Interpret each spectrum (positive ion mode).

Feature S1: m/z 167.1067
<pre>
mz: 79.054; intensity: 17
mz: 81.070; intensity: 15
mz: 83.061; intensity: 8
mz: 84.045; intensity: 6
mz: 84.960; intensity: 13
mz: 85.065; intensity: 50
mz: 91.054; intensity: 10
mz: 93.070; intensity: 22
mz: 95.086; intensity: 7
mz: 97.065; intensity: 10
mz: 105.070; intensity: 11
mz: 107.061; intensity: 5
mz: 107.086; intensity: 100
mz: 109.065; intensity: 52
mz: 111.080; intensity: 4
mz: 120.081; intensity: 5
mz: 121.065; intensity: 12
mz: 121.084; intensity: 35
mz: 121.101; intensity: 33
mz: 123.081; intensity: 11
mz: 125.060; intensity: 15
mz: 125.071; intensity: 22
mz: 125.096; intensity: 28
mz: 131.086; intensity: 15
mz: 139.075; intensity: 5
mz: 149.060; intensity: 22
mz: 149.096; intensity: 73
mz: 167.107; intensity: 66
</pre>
Ion formula C10H15O2+; adduct and structure open. (p = 1.00). RT 82 s.
Peak assignments: m/z 79.054 C6H7+ (loss of C4H8O2); m/z 81.070 C6H9+ (loss of C4H6O2); m/z 85.065 C5H9O+ (loss of C5H6O); m/z 91.054 C7H7+ (loss of C3H8O2); m/z 93.070 C7H9+ (loss of C3H6O2); m/z 95.086 C7H11+ (loss of C3H4O2); m/z 97.065 C6H9O+ (loss of C4H6O); m/z 105.070 C8H9+ (loss of C2H6O2); m/z 107.086 C8H11+ (loss of C2H4O2); m/z 109.065 C7H9O+ (loss of C3H6O); m/z 111.080 C7H11O+ (loss of C3H4O); m/z 121.065 C8H9O+ (loss of C2H6O); m/z 125.060 C7H9O2+ (loss of C3H6); m/z 125.096 C8H13O+ (loss of C2H2O); m/z 131.086 C10H11+ (loss of 2 H2O); m/z 139.075 C8H11O2+ (loss of C2H4); m/z 149.096 C10H13O+ (loss of H2O); m/z 167.107 C10H15O2+ (precursor)

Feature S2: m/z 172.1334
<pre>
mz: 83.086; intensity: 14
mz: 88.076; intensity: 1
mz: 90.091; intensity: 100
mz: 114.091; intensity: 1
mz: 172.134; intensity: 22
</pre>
Ion formula C9H18NO2+; adduct and structure open. (p = 1.00). RT 82 s.
Peak assignments: m/z 83.086 C6H11+ (loss of C3H7NO2); m/z 90.091 C4H12NO+ (loss of C5H6O); m/z 172.134 C9H18NO2+ (precursor)

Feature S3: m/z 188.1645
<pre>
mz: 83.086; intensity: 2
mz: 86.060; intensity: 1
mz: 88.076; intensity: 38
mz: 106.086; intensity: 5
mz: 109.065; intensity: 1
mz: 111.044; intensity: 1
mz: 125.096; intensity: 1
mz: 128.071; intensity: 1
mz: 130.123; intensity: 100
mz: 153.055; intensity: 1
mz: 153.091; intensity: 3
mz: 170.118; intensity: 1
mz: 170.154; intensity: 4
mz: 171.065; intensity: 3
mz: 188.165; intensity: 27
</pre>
C10H22NO2+; most likely C10H21NO2 as [M+H]+. No structure assigned. (p = 0.98). RT 81 s.
Peak assignments: m/z 88.076 C4H10NO+; m/z 106.086 C4H12NO2+ (loss of C6H10); m/z 130.123 C7H16NO+ (loss of C3H6O); m/z 170.154 C10H20NO+ (loss of H2O); m/z 188.165 C10H22NO2+ (precursor)

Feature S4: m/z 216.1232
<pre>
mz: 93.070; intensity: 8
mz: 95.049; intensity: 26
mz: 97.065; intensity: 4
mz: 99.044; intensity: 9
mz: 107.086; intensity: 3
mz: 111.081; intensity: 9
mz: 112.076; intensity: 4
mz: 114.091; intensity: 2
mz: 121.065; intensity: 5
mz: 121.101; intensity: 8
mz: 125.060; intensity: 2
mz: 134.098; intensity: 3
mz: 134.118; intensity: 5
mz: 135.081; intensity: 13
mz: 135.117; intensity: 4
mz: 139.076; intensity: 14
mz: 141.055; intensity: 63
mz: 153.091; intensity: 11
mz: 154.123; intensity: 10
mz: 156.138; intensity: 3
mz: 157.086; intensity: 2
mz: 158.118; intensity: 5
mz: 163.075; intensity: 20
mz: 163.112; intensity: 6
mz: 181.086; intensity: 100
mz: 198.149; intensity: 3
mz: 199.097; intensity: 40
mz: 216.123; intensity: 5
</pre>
C10H18NO4+; most likely C10H14O4 as [M+NH4]+. No structure assigned. (p = 0.98). RT 80 s.
Peak assignments: m/z 93.070 C7H9+; m/z 95.049 C6H7O+; m/z 97.065 C6H9O+; m/z 99.044 C5H7O2+; m/z 111.081 C7H11O+; m/z 121.065 C8H9O+ (loss of C2H9NO3); m/z 135.081 C9H11O+ (loss of CH7NO3); m/z 139.076 C8H11O2+ (loss of C2H7NO2); m/z 141.055 C7H9O3+ (loss of C3H9NO); m/z 153.091 C9H13O2+ (loss of CH5NO2); m/z 154.123 C9H16NO+ (loss of CH2O3); m/z 158.118 C8H16NO2+ (loss of C2H2O2); m/z 163.075 C10H11O2+ (loss of 2 H2O + NH3); m/z 181.086 C10H13O3+ (loss of H2O + NH3); m/z 199.097 C10H15O4+ (loss of NH3); m/z 216.123 C10H18NO4+ (precursor)

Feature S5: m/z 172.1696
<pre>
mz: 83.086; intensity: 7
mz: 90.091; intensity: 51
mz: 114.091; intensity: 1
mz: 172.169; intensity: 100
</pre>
C10H22NO+; most likely C10H21NO as [M+H]+. No structure assigned. (p = 0.94). RT 82 s.
Peak assignments: m/z 83.086 C6H11+ (loss of C4H11NO); m/z 90.091 C4H12NO+ (loss of C6H10); m/z 172.169 C10H22NO+ (precursor)

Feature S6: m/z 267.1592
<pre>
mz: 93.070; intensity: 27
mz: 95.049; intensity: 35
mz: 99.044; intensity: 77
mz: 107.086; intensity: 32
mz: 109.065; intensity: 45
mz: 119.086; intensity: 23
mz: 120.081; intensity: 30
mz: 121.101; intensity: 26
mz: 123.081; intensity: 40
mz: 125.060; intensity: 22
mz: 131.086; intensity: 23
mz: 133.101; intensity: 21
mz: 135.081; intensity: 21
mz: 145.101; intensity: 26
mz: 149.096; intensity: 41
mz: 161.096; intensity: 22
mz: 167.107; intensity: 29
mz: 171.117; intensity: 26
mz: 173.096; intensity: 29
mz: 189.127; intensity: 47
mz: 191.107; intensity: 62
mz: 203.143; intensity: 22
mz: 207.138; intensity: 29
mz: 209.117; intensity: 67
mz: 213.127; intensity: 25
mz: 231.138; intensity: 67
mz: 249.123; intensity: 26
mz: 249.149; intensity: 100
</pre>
Precursor ion composition C15H23O4+; no structure assigned. RT 77 s.
Peak assignments: m/z 93.070 C7H9+; m/z 95.049 C6H7O+; m/z 99.044 C5H7O2+; m/z 107.086 C8H11+; m/z 109.065 C7H9O+; m/z 119.086 C9H11+; m/z 125.060 C7H9O2+; m/z 131.086 C10H11+; m/z 135.081 C9H11O+; m/z 145.101 C11H13+; m/z 149.096 C10H13O+; m/z 161.096 C11H13O+; m/z 167.107 C10H15O2+; m/z 171.117 C13H15+ (loss of C2H8O4); m/z 173.096 C12H13O+ (loss of C3H10O3); m/z 189.127 C13H17O+ (loss of C2H6O3); m/z 191.107 C12H15O2+ (loss of C3H8O2); m/z 203.143 C14H19O+ (loss of CH2O2 + H2O); m/z 207.138 C13H19O2+ (loss of C2H4O2); m/z 209.117 C12H17O3+ (loss of C3H6O); m/z 213.127 C15H17O+ (loss of 3 H2O); m/z 231.138 C15H19O2+ (loss of 2 H2O); m/z 249.149 C15H21O3+ (loss of H2O)

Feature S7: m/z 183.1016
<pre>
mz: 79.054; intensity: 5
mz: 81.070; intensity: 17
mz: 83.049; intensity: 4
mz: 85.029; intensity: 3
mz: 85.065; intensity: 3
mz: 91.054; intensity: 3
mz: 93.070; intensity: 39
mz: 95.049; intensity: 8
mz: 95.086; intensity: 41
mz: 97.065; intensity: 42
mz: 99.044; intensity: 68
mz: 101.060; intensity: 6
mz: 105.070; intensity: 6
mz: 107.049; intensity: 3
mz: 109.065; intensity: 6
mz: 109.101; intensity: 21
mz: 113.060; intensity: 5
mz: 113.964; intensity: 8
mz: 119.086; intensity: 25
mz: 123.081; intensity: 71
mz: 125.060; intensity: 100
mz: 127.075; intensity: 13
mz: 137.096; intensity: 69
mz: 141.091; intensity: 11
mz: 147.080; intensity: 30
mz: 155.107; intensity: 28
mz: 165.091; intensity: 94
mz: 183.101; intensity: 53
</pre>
Ion formula C10H15O3+; adduct and structure open. (p = 1.00). RT 79 s.
Peak assignments: m/z 79.054 C6H7+; m/z 81.070 C6H9+; m/z 83.049 C5H7O+; m/z 93.070 C7H9+ (loss of C3H6O3); m/z 95.049 C6H7O+ (loss of C4H8O2); m/z 95.086 C7H11+ (loss of C3H4O3); m/z 97.065 C6H9O+ (loss of C4H6O2); m/z 99.044 C5H7O2+ (loss of C5H8O); m/z 101.060 C5H9O2+ (loss of C5H6O); m/z 105.070 C8H9+ (loss of C2H6O3); m/z 109.065 C7H9O+ (loss of C3H6O2); m/z 109.101 C8H13+ (loss of C2H2O3); m/z 113.060 C6H9O2+ (loss of C4H6O); m/z 119.086 C9H11+ (loss of CH2O2 + H2O); m/z 125.060 C7H9O2+ (loss of C3H6O); m/z 127.075 C7H11O2+ (loss of C3H4O); m/z 137.096 C9H13O+ (loss of CH2O2); m/z 141.091 C8H13O2+ (loss of C2H2O); m/z 147.080 C10H11O+ (loss of 2 H2O); m/z 155.107 C9H15O2+ (loss of CO); m/z 165.091 C10H13O2+ (loss of H2O); m/z 183.101 C10H15O3+ (precursor)

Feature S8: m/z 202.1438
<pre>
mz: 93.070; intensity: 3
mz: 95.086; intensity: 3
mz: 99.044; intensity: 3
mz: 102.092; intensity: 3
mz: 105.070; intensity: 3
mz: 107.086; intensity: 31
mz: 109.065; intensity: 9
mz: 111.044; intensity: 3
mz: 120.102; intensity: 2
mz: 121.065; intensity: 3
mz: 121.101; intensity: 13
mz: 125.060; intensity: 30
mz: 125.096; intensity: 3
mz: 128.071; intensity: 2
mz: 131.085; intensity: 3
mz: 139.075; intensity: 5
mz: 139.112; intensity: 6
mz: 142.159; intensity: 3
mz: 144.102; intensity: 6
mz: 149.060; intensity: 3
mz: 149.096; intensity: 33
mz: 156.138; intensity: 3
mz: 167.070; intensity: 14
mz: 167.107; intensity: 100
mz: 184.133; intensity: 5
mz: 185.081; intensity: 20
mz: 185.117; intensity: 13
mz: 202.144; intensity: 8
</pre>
Ion formula C10H20NO3+; adduct and structure open. (p = 1.00). RT 81 s.
Peak assignments: m/z 107.086 C8H11+ (loss of C2H9NO3); m/z 109.065 C7H9O+ (loss of C3H11NO2); m/z 125.060 C7H9O2+ (loss of C3H11NO); m/z 139.075 C8H11O2+ (loss of C2H9NO); m/z 139.112 C9H15O+ (loss of CH5NO2); m/z 149.096 C10H13O+ (loss of 2 H2O + NH3); m/z 167.107 C10H15O2+ (loss of H2O + NH3); m/z 184.133 C10H18NO2+ (loss of H2O); m/z 185.117 C10H17O3+ (loss of NH3); m/z 202.144 C10H20NO3+ (precursor)

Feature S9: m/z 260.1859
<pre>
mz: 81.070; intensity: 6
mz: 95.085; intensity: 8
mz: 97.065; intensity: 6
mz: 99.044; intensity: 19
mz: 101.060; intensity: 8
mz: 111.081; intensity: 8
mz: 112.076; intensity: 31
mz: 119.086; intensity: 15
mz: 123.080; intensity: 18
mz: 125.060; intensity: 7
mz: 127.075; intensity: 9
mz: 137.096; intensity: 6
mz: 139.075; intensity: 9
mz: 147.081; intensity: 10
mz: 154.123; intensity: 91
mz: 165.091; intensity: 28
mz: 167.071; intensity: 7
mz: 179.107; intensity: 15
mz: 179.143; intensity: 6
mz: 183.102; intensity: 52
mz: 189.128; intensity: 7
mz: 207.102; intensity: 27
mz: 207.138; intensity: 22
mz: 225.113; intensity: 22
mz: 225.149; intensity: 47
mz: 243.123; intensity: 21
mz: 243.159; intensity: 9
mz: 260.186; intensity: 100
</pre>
Ion formula C13H26NO4+; adduct and structure open. (p = 0.96). RT 81 s.
Peak assignments: m/z 81.070 C6H9+; m/z 95.085 C7H11+; m/z 97.065 C6H9O+; m/z 99.044 C5H7O2+; m/z 101.060 C5H9O2+; m/z 111.081 C7H11O+; m/z 119.086 C9H11+; m/z 125.060 C7H9O2+; m/z 127.075 C7H11O2+; m/z 137.096 C9H13O+; m/z 139.075 C8H11O2+; m/z 147.081 C10H11O+; m/z 154.123 C9H16NO+; m/z 165.091 C10H13O2+ (loss of C3H13NO2); m/z 179.107 C11H15O2+ (loss of C2H11NO2); m/z 179.143 C12H19O+ (loss of CH7NO3); m/z 183.102 C10H15O3+ (loss of C3H11NO); m/z 189.128 C13H17O+ (loss of H9NO3); m/z 207.138 C13H19O2+ (loss of 2 H2O + NH3); m/z 225.149 C13H21O3+ (loss of H2O + NH3); m/z 243.159 C13H23O4+ (loss of NH3); m/z 260.186 C13H26NO4+ (precursor)

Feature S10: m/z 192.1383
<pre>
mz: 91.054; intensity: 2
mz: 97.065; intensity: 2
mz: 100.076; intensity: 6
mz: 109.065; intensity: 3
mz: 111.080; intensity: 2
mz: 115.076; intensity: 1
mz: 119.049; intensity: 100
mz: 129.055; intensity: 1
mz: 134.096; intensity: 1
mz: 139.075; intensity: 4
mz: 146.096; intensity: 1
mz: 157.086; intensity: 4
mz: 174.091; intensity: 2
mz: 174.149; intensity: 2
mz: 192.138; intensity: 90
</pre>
Ion formula C12H18NO+; adduct and structure open. Likely class: Benzene and substituted derivatives. (p = 1.00). RT 79 s.
Peak assignments: m/z 100.076 C5H10NO+ (loss of C7H8); m/z 119.049 C8H7O+ (loss of C4H11N); m/z 192.138 C12H18NO+ (precursor)

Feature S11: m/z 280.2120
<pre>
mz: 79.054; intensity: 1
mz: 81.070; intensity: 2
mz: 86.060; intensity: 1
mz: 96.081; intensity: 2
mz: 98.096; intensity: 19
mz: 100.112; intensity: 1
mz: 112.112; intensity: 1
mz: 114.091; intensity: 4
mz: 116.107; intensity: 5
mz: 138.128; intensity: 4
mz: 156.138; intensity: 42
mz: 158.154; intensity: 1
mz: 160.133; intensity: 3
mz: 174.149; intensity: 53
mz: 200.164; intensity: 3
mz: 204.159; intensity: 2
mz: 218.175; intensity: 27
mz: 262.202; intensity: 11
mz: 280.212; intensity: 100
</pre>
C13H30NO5+; most likely C13H29NO5 as [M+H]+. No structure assigned. (p = 0.99). RT 80 s.
Peak assignments: m/z 81.070 C6H9+; m/z 98.096 C6H12N+; m/z 114.091 C6H12NO+; m/z 116.107 C6H14NO+; m/z 138.128 C9H16N+; m/z 160.133 C8H18NO2+; m/z 174.149 C9H20NO2+; m/z 200.164 C11H22NO2+ (loss of C2H8O3); m/z 218.175 C11H24NO3+ (loss of C2H6O2); m/z 262.202 C13H28NO4+ (loss of H2O); m/z 280.212 C13H30NO5+ (precursor)

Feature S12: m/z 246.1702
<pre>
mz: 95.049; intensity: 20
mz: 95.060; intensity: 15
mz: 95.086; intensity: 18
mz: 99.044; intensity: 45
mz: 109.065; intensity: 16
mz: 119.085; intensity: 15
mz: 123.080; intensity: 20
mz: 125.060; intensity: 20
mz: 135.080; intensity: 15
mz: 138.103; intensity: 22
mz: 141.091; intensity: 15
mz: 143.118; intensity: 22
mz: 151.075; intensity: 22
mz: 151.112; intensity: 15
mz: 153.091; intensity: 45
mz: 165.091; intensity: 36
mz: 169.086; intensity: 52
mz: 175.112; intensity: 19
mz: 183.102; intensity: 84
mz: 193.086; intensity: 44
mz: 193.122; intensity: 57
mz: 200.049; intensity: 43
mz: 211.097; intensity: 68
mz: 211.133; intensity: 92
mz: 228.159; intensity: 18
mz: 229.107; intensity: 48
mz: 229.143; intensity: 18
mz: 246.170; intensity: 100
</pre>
C12H24NO4+; most likely C12H20O4 as [M+NH4]+. No structure assigned. (p = 0.97). RT 83 s.
Peak assignments: m/z 95.049 C6H7O+; m/z 95.086 C7H11+; m/z 99.044 C5H7O2+; m/z 109.065 C7H9O+; m/z 119.085 C9H11+; m/z 125.060 C7H9O2+; m/z 135.080 C9H11O+; m/z 141.091 C8H13O2+; m/z 151.075 C9H11O2+ (loss of C3H13NO2); m/z 151.112 C10H15O+ (loss of C2H9NO3); m/z 153.091 C9H13O2+ (loss of C3H11NO2); m/z 165.091 C10H13O2+ (loss of C2H11NO2); m/z 169.086 C9H13O3+ (loss of C3H11NO); m/z 175.112 C12H15O+ (loss of H9NO3); m/z 183.102 C10H15O3+ (loss of C2H9NO); m/z 193.122 C12H17O2+ (loss of 2 H2O + NH3); m/z 211.133 C12H19O3+ (loss of H2O + NH3); m/z 229.143 C12H21O4+ (loss of NH3); m/z 246.170 C12H24NO4+ (precursor)

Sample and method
Source given for the study: environmental samples
Instrument: Q Exactive
Study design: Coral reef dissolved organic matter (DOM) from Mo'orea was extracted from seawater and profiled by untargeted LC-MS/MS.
Method: Q Exactive LC-MS/MS, PPL extract
Setting: coral reef, Mo'orea
Material: seawater DOM (PPL extract)
Dataset: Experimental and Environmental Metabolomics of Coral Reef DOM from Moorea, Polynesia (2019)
